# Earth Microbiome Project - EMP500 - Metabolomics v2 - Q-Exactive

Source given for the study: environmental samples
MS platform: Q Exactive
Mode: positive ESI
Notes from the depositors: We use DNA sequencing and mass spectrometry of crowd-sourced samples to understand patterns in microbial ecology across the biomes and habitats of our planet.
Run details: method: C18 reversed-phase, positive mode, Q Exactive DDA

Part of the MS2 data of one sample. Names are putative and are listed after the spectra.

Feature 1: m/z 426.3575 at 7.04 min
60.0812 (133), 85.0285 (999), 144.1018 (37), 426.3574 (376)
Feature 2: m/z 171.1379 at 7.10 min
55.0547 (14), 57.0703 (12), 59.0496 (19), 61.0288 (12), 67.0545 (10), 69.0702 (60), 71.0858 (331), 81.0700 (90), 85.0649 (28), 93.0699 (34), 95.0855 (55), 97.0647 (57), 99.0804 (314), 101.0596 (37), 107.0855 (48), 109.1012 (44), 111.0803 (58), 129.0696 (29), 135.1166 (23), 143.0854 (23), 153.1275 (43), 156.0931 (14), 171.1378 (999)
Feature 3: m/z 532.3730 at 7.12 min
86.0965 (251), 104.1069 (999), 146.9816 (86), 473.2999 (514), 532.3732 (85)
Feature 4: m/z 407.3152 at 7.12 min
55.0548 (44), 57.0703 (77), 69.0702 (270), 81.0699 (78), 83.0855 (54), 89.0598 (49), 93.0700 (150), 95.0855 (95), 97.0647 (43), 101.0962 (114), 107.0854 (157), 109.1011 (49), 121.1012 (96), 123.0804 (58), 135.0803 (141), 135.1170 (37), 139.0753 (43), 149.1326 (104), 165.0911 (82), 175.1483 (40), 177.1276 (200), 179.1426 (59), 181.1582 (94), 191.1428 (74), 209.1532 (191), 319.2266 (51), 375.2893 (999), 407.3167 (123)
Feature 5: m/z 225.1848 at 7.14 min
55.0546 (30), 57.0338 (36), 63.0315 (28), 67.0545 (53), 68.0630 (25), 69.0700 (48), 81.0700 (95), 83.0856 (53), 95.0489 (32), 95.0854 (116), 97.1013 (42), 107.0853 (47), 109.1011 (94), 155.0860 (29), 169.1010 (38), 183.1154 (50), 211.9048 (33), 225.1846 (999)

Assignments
1 (426.3575): Ion formula C25H48NO4+; adduct and structure open. Class: Fatty Acyls.
Peak assignments: 60.0812: C3H10N+; 85.0285: C4H5O2+; 426.3574: C25H48NO4+ (precursor)
2 (171.1379): Ion C10H19O2+, likely [M+H]+ of C10H18O2; structure open.
Peak assignments: 55.0547: C4H7+; 59.0496: C3H7O+; 69.0702: C5H9+; 71.0858: C5H11+; 81.0700: C6H9+ (C4H10O2 lost); 85.0649: C5H9O+ (C5H10O lost); 93.0699: C7H9+ (C3H10O2 lost); 95.0855: C7H11+ (C3H8O2 lost); 97.0647: C6H9O+ (C4H10O lost); 99.0804: C6H11O+ (C4H8O lost); 101.0596: C5H9O2+ (C5H10 lost); 107.0855: C8H11+ (C2H8O2 lost); 109.1012: C8H13+ (C2H6O2 lost); 111.0803: C7H11O+ (C3H8O lost); 135.1166: C10H15+ (2 H2O lost); 153.1275: C10H17O+ (H2O lost); 171.1378: C10H19O2+ (precursor)
3 (532.3730): [M+Na]+ of LPC O-18:0, C26H56NO6P; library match, given at the level the spectrum supports. (ether lysophosphatidylcholine).
Peak assignments: 86.0965: C5H12N+; 104.1069: C5H14NO+; 146.9816: C2H5NaO4P+; 473.2999: C23H47NaO6P+ (C3H9N lost); 532.3732: C26H56NNaO6P+ (precursor)
4 (407.3152): Ion formula C25H43O4+; adduct and structure open.
Peak assignments: 55.0548: C4H7+; 57.0703: C4H9+; 69.0702: C5H9+; 81.0699: C6H9+; 83.0855: C6H11+; 93.0700: C7H9+; 95.0855: C7H11+; 97.0647: C6H9O+; 101.0962: C6H13O+; 107.0854: C8H11+; 109.1011: C8H13+; 121.1012: C9H13+; 123.0804: C8H11O+; 135.0803: C9H11O+; 139.0753: C8H11O2+; 149.1326: C11H17+; 165.0911: C10H13O2+; 175.1483: C13H19+; 177.1276: C12H17O+; 179.1426: C12H19O+; 181.1582: C12H21O+; 191.1428: C13H19O+; 209.1532: C13H21O2+; 319.2266: C20H31O3+ (C5H12O lost); 375.2893: C24H39O3+ (CH4O lost); 407.3167: C25H43O4+ (precursor)
5 (225.1848): Ion formula C14H25O2+; adduct and structure open. Estimated probability 0.93.
Peak assignments: 55.0546: C4H7+; 57.0338: C3H5O+; 67.0545: C5H7+; 69.0700: C5H9+; 81.0700: C6H9+; 83.0856: C6H11+; 95.0489: C6H7O+; 95.0854: C7H11+; 97.1013: C7H13+; 107.0853: C8H11+; 109.1011: C8H13+; 225.1846: C14H25O2+ (precursor)
